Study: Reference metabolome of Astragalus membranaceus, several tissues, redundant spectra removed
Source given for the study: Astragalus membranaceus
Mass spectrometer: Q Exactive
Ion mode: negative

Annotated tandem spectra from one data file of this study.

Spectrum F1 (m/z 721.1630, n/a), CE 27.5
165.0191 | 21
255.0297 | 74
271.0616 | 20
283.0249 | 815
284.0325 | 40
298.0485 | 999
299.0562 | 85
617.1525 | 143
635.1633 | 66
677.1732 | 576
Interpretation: Likely formula C32H34O19 ([M-H]-, ion C32H33O19-). Class: Flavonoids. Confidence 0.97.
Assigned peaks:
m/z 677.1732 C31H33O17- (CO2 lost)
m/z 635.1633 C29H31O16- (C3H2O3 lost)
m/z 617.1525 C29H29O15- (C3H4O4 lost)
m/z 299.0562 C16H11O6-
m/z 298.0485 C16H10O6-•

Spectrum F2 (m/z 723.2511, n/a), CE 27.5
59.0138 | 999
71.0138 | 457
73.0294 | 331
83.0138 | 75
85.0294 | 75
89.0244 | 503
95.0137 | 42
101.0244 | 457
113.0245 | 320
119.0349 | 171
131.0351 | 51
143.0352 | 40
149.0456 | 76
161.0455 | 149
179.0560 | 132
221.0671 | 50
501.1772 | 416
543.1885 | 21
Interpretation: Ion formula C34H43O17-; adduct and structure open. Confidence 0.95.
Assigned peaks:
m/z 501.1772 C26H29O10-
m/z 221.0671 C8H13O7-
m/z 179.0560 C6H11O6-
m/z 161.0455 C6H9O5-
m/z 149.0456 C5H9O5-
m/z 143.0352 C6H7O4-
m/z 131.0351 C5H7O4-
m/z 119.0349 C4H7O4-
m/z 113.0245 C5H5O3-
m/z 101.0244 C4H5O3-
m/z 95.0137 C5H3O2-
m/z 89.0244 C3H5O3-
m/z 85.0294 C4H5O2-
m/z 83.0138 C4H3O2-
m/z 73.0294 C3H5O2-
m/z 71.0138 C3H3O2-
m/z 59.0138 C2H3O2-

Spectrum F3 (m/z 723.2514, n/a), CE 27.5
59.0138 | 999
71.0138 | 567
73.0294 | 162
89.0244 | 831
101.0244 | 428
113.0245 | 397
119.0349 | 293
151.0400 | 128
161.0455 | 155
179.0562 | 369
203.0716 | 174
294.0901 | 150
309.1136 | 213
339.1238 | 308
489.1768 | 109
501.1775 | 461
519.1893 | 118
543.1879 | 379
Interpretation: Ion formula C34H43O17-; adduct and structure open. Confidence 0.95.
Assigned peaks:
m/z 543.1879 C28H31O11- (C6H12O6 lost)
m/z 519.1893 C26H31O11-
m/z 501.1775 C26H29O10-
m/z 489.1768 C25H29O10-
m/z 339.1238 C20H19O5-
m/z 309.1136 C19H17O4-
m/z 294.0901 C18H14O4-•
m/z 203.0716 C12H11O3-
m/z 179.0562 C6H11O6-
m/z 161.0455 C6H9O5-
m/z 151.0400 C8H7O3-
m/z 119.0349 C4H7O4-
m/z 113.0245 C5H5O3-
m/z 101.0244 C4H5O3-
m/z 89.0244 C3H5O3-
m/z 73.0294 C3H5O2-
m/z 71.0138 C3H3O2-
m/z 59.0138 C2H3O2-

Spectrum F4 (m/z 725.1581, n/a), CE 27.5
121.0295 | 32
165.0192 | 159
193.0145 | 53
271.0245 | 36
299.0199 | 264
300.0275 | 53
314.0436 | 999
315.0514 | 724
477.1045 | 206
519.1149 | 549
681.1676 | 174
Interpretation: Likely formula C31H34O20 ([M-H]-, ion C31H33O20-). Confidence 0.95.
Assigned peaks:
m/z 681.1676 C30H33O18- (CO2 lost)
m/z 519.1149 C24H23O13-
m/z 477.1045 C22H21O12-
m/z 315.0514 C16H11O7-
m/z 314.0436 C16H10O7-•
m/z 193.0145 C9H5O5-
m/z 165.0192 C8H5O4-

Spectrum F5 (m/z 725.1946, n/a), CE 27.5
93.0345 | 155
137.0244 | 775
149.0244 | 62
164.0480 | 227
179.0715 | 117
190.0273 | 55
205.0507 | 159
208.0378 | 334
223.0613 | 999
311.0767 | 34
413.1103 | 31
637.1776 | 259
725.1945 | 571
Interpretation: Ion formula C32H37O19-; adduct and structure open. Confidence 0.97.
Assigned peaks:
m/z 725.1945 C32H37O19- (precursor)
m/z 637.1776 C29H33O16- (C3H4O3 lost)
m/z 223.0613 C11H11O5-
m/z 208.0378 C10H8O5-•
m/z 205.0507 C11H9O4-
m/z 179.0715 C10H11O3-
m/z 164.0480 C9H8O3-•
m/z 149.0244 C8H5O3-
m/z 137.0244 C7H5O3-
m/z 93.0345 C6H5O-

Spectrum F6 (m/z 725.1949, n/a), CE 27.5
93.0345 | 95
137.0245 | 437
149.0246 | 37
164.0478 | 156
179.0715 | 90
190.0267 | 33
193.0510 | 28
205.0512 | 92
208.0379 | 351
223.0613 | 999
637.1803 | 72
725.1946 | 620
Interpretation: Ion formula C32H37O19-; adduct and structure open. Confidence 0.97.
Assigned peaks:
m/z 725.1946 C32H37O19- (precursor)
m/z 637.1803 C29H33O16- (C3H4O3 lost)
m/z 223.0613 C11H11O5-
m/z 208.0379 C10H8O5-•
m/z 205.0512 C11H9O4-
m/z 179.0715 C10H11O3-
m/z 164.0478 C9H8O3-•
m/z 137.0245 C7H5O3-
m/z 93.0345 C6H5O-

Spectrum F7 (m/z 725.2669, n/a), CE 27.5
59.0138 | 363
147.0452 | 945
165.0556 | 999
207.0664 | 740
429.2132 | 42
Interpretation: Ion C34H45O17-; neutral C34H46O17, RDBE 12; structure open.
Assigned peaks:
m/z 429.2132 C21H33O9-
m/z 207.0664 C11H11O4-
m/z 165.0556 C9H9O3-
m/z 147.0452 C9H7O2-
m/z 59.0138 C2H3O2-

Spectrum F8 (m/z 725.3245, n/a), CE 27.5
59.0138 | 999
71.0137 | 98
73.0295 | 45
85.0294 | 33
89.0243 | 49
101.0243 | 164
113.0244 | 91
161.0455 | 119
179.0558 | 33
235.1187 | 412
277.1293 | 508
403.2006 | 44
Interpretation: Formula only (level 4): C31H52O16, [M+HCOO]-.
Assigned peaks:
m/z 277.1293 C12H21O7-
m/z 235.1187 C10H19O6-
m/z 161.0455 C6H9O5-
m/z 113.0244 C5H5O3-
m/z 101.0243 C4H5O3-
m/z 89.0243 C3H5O3-
m/z 73.0295 C3H5O2-
m/z 71.0137 C3H3O2-
m/z 59.0138 C2H3O2-

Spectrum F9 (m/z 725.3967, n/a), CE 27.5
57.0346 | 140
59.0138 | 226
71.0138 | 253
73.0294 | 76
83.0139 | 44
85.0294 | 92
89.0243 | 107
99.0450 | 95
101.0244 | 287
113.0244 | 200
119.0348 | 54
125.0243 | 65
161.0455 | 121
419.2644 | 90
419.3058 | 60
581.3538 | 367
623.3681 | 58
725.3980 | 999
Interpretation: Ion formula probably C34H61O16-. Confidence 0.52.
Assigned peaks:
m/z 725.3980 C34H61O16- (precursor)
m/z 623.3681 C30H55O13- (C4H6O3 lost)
m/z 581.3538 C28H53O12- (C6H8O4 lost)
m/z 419.2644 C21H39O8-
m/z 161.0455 C6H9O5-
m/z 125.0243 C6H5O3-
m/z 119.0348 C4H7O4-
m/z 113.0244 C5H5O3-
m/z 101.0244 C4H5O3-
m/z 99.0450 C5H7O2-
m/z 89.0243 C3H5O3-
m/z 85.0294 C4H5O2-
m/z 83.0139 C4H3O2-
m/z 73.0294 C3H5O2-
m/z 71.0138 C3H3O2-
m/z 59.0138 C2H3O2-
m/z 57.0346 C3H5O-

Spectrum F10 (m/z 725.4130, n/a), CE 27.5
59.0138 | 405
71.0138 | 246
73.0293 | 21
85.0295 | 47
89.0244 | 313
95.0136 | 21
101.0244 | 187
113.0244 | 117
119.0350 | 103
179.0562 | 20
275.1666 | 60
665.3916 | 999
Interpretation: Ion formula C38H61O13-; adduct and structure open. Confidence 0.99.
Assigned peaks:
m/z 665.3916 C36H57O11- (C2H4O2 lost)
m/z 275.1666 C17H23O3-
m/z 119.0350 C4H7O4-
m/z 113.0244 C5H5O3-
m/z 101.0244 C4H5O3-
m/z 89.0244 C3H5O3-
m/z 85.0295 C4H5O2-
m/z 71.0138 C3H3O2-
m/z 59.0138 C2H3O2-

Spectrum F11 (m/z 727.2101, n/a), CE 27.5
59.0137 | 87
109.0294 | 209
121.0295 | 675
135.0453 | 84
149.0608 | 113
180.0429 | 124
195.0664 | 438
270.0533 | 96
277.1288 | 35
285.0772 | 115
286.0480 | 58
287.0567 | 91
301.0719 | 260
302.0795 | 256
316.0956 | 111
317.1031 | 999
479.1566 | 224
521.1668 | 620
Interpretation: Ion formula C32H39O19-; adduct and structure open. Confidence 0.93.
Assigned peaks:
m/z 521.1668 C25H29O12-
m/z 479.1566 C23H27O11-
m/z 317.1031 C17H17O6-
m/z 316.0956 C17H16O6-•
m/z 302.0795 C16H14O6-•
m/z 301.0719 C16H13O6-
m/z 287.0567 C15H11O6-
m/z 285.0772 C16H13O5-
m/z 195.0664 C10H11O4-
m/z 180.0429 C9H8O4-•
m/z 149.0608 C9H9O2-
m/z 135.0453 C8H7O2-
m/z 121.0295 C7H5O2-
m/z 109.0294 C6H5O2-
m/z 59.0137 C2H3O2-

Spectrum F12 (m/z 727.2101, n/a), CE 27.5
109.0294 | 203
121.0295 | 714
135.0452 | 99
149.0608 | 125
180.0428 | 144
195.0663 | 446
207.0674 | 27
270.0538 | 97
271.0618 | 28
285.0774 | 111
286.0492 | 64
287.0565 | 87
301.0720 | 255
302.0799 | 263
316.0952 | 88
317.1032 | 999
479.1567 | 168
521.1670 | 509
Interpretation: Ion formula C32H39O19-; adduct and structure open. Confidence 0.93.
Assigned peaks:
m/z 521.1670 C25H29O12-
m/z 479.1567 C23H27O11-
m/z 317.1032 C17H17O6-
m/z 302.0799 C16H14O6-•
m/z 301.0720 C16H13O6-
m/z 287.0565 C15H11O6-
m/z 285.0774 C16H13O5-
m/z 195.0663 C10H11O4-
m/z 180.0428 C9H8O4-•
m/z 149.0608 C9H9O2-
m/z 135.0452 C8H7O2-
m/z 121.0295 C7H5O2-
m/z 109.0294 C6H5O2-
